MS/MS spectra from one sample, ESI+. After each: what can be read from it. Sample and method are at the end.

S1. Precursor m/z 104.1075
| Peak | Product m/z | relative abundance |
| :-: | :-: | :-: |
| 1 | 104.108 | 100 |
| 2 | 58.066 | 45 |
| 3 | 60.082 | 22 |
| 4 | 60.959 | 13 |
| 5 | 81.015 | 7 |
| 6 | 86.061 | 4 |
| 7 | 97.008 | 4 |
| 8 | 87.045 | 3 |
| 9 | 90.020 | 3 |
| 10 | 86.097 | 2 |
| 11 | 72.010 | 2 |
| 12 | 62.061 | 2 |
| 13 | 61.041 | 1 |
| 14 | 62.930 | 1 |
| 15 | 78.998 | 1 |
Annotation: Ion formula C5H14NO+; adduct and structure open. Class: Organonitrogen compounds. (p = 0.98). Observed at 49 s.
Peak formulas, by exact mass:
- 104.108: precursor
- 86.097: C5H12N+ loss of H2O
- 60.082: C3H10N+ loss of C2H4O
- 58.066: C3H8N+ loss of C2H6O

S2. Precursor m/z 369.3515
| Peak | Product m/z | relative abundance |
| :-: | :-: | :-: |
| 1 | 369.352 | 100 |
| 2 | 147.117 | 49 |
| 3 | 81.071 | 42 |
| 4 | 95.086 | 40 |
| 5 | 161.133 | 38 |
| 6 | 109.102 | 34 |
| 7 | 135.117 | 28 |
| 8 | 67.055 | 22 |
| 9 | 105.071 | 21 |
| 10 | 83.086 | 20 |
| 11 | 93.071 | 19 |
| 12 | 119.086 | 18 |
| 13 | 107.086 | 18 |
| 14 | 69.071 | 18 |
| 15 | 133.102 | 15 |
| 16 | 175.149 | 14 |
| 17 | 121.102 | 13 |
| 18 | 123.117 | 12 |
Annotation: Ion formula C27H45+; adduct and structure open. Class: Steroids and steroid derivatives. (p = 1.00). Observed at 33 s.
Peak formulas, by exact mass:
- 369.352: precursor
- 175.149: C13H19+ loss of C14H26
- 161.133: C12H17+
- 147.117: C11H15+
- 135.117: C10H15+
- 133.102: C10H13+
- 123.117: C9H15+
- 121.102: C9H13+
- 119.086: C9H11+
- 109.102: C8H13+
- 107.086: C8H11+
- 105.071: C8H9+
- 95.086: C7H11+
- 93.071: C7H9+
- 83.086: C6H11+
- 81.071: C6H9+
- 69.071: C5H9+
- 67.055: C5H7+

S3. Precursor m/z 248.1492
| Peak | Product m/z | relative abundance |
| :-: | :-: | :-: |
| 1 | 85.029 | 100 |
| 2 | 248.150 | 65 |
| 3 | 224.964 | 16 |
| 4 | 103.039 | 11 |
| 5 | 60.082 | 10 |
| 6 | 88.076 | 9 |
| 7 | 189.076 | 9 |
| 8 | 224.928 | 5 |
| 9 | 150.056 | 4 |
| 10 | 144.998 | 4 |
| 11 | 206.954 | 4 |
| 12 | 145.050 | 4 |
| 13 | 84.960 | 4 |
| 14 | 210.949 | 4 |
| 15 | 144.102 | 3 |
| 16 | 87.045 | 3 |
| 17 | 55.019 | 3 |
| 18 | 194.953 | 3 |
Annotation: CAR 4:0;O, C11H21NO5, [M+H]+; acylcarnitine by its class-specific fragments. Observed at 27 s.
Peak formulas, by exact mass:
- 248.150: precursor
- 189.076: C8H13O5+ loss of C3H9N
- 150.056: C8H8NO2+ loss of C3H14O3
- 103.039: C4H7O3+ loss of C7H15NO2
- 88.076: C4H10NO+ loss of C7H12O4
- 85.029: C4H5O2+ loss of C7H17NO3
- 60.082: C3H10N+ loss of C8H12O5

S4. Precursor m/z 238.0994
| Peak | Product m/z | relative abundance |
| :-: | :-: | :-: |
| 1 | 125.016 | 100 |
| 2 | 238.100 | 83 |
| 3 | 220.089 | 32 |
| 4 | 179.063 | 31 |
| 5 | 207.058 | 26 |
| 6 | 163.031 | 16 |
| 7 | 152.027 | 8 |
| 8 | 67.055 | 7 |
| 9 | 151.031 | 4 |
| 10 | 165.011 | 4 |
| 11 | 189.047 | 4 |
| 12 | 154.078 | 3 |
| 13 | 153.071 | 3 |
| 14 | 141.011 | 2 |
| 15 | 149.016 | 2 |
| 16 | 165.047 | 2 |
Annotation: Neutral formula C13H16ClNO ([M+H]+); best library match Ketamine, SMILES CNC1(c2ccccc2Cl)CCCCC1=O. Class: Benzene and substituted derivatives. Observed at 57 s.
Peak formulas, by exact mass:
- 238.100: precursor
- 220.089: C13H15ClN+ loss of H2O
- 207.058: C12H12ClO+ loss of CH5N
- 189.047: C12H10Cl+ loss of CH7NO
- 179.063: C11H12Cl+ loss of C2H5NO
- 165.047: C10H10Cl+ loss of C3H7NO
- 165.011: C9H6ClO+ loss of C4H11N
- 163.031: C10H8Cl+ loss of C3H9NO
- 152.027: C8H7ClN+ loss of C5H10O
- 151.031: C9H8Cl+ loss of C4H9NO
- 149.016: C9H6Cl+ loss of C4H11NO
- 141.011: C7H6ClO+ loss of C6H11N
- 125.016: C7H6Cl+ chlorobenzyl
- 67.055: C5H7+ loss of C8H10ClNO

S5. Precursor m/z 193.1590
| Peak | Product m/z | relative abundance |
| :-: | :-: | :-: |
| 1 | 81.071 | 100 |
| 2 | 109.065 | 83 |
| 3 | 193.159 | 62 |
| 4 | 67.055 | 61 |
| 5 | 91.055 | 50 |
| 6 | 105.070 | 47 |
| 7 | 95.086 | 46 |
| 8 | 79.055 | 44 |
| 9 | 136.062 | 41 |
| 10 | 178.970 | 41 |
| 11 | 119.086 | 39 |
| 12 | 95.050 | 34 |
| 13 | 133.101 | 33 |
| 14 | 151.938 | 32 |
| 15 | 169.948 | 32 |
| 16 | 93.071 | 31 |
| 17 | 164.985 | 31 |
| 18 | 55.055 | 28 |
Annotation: Ion formula C13H21O+; adduct and structure open. (p = 0.98). Observed at 23 s.
Peak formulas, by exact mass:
- 193.159: precursor
- 133.101: C10H13+ loss of C3H8O
- 119.086: C9H11+ loss of C4H10O
- 109.065: C7H9O+ loss of C6H12
- 105.070: C8H9+ loss of C5H12O
- 95.086: C7H11+ loss of C6H10O
- 95.050: C6H7O+ loss of C7H14
- 93.071: C7H9+ loss of C6H12O
- 91.055: C7H7+ loss of C6H14O
- 81.071: C6H9+ loss of C7H12O
- 79.055: C6H7+ loss of C7H14O
- 67.055: C5H7+ loss of C8H14O
- 55.055: C4H7+ loss of C9H14O

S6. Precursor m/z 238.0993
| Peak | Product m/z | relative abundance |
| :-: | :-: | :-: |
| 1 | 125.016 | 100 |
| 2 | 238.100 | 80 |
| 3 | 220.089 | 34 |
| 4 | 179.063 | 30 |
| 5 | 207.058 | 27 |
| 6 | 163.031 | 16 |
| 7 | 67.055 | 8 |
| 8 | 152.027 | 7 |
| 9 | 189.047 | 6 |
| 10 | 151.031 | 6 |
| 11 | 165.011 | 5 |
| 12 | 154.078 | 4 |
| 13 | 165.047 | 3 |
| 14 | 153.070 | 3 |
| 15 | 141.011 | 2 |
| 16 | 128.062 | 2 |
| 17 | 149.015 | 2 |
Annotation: [M+H]+, C13H16ClNO, CNC1(c2ccccc2Cl)CCCCC1=O, Ketamine [level 2]. Compound class: Benzenoids > Benzene and substituted derivatives. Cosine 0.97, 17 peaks. Observed at 35 s.
Peak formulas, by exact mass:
- 238.100: precursor
- 220.089: C13H15ClN+ loss of H2O
- 207.058: C12H12ClO+ loss of CH5N
- 189.047: C12H10Cl+ loss of CH7NO
- 179.063: C11H12Cl+ loss of C2H5NO
- 165.047: C10H10Cl+ loss of C3H7NO
- 165.011: C9H6ClO+ loss of C4H11N
- 163.031: C10H8Cl+ loss of C3H9NO
- 152.027: C8H7ClN+ loss of C5H10O
- 151.031: C9H8Cl+ loss of C4H9NO
- 149.015: C9H6Cl+ loss of C4H11NO
- 141.011: C7H6ClO+ loss of C6H11N
- 125.016: C7H6Cl+ chlorobenzyl
- 67.055: C5H7+ loss of C8H10ClNO

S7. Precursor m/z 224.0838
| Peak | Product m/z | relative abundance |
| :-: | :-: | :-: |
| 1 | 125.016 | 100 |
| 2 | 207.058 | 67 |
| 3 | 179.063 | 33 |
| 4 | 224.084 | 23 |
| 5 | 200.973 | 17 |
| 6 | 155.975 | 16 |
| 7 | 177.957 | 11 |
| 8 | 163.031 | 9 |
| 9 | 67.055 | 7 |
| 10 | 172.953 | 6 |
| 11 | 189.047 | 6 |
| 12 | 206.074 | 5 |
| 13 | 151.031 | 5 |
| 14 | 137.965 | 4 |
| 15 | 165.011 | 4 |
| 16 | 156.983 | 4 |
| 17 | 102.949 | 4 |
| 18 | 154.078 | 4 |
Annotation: Ion formula C12H15ClNO+; adduct and structure open. Class: Benzene and substituted derivatives. (p = 1.00). Observed at 34 s.
Peak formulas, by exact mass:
- 224.084: precursor
- 207.058: C12H12ClO+ loss of NH3
- 206.074: C12H13ClN+ loss of H2O
- 189.047: C12H10Cl+ loss of H2O + NH3
- 179.063: C11H12Cl+ loss of CH3NO
- 165.011: C9H6ClO+ loss of C3H9N
- 163.031: C10H8Cl+ loss of C2H7NO
- 151.031: C9H8Cl+ loss of C3H7NO
- 125.016: C7H6Cl+ loss of C5H9NO
- 67.055: C5H7+ loss of C7H8ClNO

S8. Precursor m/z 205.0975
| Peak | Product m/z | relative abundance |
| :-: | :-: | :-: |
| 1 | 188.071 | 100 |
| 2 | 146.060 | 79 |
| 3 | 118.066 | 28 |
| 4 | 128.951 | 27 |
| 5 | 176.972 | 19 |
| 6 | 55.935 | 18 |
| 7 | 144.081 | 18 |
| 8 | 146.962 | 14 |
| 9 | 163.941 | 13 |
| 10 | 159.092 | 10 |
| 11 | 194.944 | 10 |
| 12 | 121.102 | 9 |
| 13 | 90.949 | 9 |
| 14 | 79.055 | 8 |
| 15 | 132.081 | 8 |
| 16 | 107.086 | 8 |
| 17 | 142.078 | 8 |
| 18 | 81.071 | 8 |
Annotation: [M+H]+ of C11H12N2O2. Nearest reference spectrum Tryptophan, C(N)(Cc1c[nH]c2ccccc12)C(=O)O; the fit is partial, so an isomer is as likely. Alternative with the same formula: O=C(O)CNCc1c[nH]c2ccccc12. Belongs to Organoheterocyclic compounds > Indoles and derivatives. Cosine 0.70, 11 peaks. Observed at 50 s.
Peak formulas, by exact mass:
- 188.071: C11H10NO2+ loss of NH3
- 159.092: C10H11N2+ loss of CH2O2
- 146.060: C9H8NO+ loss of C2H5NO
- 144.081: C10H10N+ loss of CH3NO2
- 132.081: C9H10N+ loss of C2H3NO2
- 118.066: C8H8N+ loss of C3H5NO2

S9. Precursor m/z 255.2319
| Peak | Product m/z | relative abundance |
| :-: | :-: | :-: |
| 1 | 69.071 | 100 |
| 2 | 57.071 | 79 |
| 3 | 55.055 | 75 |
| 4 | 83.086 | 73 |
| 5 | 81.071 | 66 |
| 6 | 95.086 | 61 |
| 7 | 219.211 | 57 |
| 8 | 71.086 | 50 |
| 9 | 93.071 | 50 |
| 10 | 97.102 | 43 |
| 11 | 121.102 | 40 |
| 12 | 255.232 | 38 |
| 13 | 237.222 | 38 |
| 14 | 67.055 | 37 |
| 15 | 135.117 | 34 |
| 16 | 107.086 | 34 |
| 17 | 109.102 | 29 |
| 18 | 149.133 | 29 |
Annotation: Ion formula C16H31O2+; adduct and structure open. Class: Fatty Acyls. (p = 1.00). Observed at 54 s.
Peak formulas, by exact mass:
- 255.232: precursor
- 237.222: C16H29O+ loss of H2O
- 219.211: C16H27+ loss of 2 H2O
- 135.117: C10H15+ loss of C6H16O2
- 121.102: C9H13+ loss of C7H18O2
- 109.102: C8H13+ loss of C8H18O2
- 107.086: C8H11+ loss of C8H20O2
- 97.102: C7H13+ loss of C9H18O2
- 95.086: C7H11+ loss of C9H20O2
- 93.071: C7H9+ loss of C9H22O2
- 83.086: C6H11+ loss of C10H20O2
- 81.071: C6H9+ loss of C10H22O2
- 71.086: C5H11+ loss of C11H20O2
- 69.071: C5H9+ loss of C11H22O2
- 67.055: C5H7+ loss of C11H24O2
- 57.071: C4H9+ loss of C12H22O2
- 55.055: C4H7+

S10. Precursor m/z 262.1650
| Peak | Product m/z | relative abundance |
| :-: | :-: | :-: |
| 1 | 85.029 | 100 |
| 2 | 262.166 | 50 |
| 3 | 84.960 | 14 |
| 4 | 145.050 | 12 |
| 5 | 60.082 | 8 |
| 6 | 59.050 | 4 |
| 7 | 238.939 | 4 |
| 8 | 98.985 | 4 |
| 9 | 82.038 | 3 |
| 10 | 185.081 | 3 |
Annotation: [M+H]+ of CAR 5:0;O, C12H23NO5 (rule-based lipid annotation). Observed at 32 s.
Peak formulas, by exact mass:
- 262.166: precursor
- 145.050: C6H9O4+ loss of C6H15NO
- 85.029: C4H5O2+ loss of C8H19NO3
- 60.082: C3H10N+
- 59.050: C3H7O+

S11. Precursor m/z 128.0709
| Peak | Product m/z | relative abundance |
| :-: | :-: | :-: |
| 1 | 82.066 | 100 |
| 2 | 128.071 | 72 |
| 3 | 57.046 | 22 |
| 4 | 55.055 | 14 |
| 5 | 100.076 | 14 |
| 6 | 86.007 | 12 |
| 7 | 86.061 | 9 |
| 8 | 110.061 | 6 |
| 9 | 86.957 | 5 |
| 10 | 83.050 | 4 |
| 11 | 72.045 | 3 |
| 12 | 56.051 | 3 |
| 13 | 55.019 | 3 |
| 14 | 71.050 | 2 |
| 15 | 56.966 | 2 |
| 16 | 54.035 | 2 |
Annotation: Ion formula C6H10NO2+; adduct and structure open. (p = 1.00). Observed at 51 s.
Peak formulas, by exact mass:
- 128.071: precursor
- 110.061: C6H8NO+ loss of H2O
- 100.076: C5H10NO+ loss of CO
- 86.061: C4H8NO+ loss of C2H2O
- 83.050: C5H7O+ loss of CH3NO
- 82.066: C5H8N+ loss of CH2O2
- 55.055: C4H7+ loss of C2H3NO2

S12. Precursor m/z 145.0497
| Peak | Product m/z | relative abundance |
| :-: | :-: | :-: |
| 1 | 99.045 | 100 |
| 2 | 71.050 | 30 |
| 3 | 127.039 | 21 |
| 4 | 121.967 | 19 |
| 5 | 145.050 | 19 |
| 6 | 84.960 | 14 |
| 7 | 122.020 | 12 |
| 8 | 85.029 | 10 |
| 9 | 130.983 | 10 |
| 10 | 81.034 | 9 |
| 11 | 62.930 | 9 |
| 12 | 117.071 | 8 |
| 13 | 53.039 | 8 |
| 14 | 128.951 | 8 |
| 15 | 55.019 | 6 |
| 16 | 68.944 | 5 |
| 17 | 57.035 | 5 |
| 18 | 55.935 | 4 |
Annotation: Ion formula C6H9O4+; adduct and structure open. (p = 1.00). Observed at 25 s.
Peak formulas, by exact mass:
- 145.050: precursor
- 127.039: C6H7O3+ loss of H2O
- 99.045: C5H7O2+ loss of CH2O2
- 85.029: C4H5O2+ loss of C2H4O2
- 81.034: C5H5O+ loss of CH2O2 + H2O
- 71.050: C4H7O+ loss of C2H2O3
- 57.035: C3H5O+ loss of C3H4O3
- 55.019: C3H3O+ loss of C3H6O3
- 53.039: C4H5+ loss of C2H4O4

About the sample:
Species: Mus musculus
MS platform: Q Exactive Plus
Preparation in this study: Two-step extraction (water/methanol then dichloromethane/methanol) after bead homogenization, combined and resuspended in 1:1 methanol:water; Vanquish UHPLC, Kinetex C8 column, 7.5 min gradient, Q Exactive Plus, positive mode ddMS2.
Sample: treatment: uninfected control; extract: methanol-water then dichloromethane-methanol; method: C8 reverse phase, positive polarity, ddMS2, Q Exactive Plus; health: healthy; material: lung tissue; latitude and longitude as deposited: 35.19 N, 97.44 W
Study: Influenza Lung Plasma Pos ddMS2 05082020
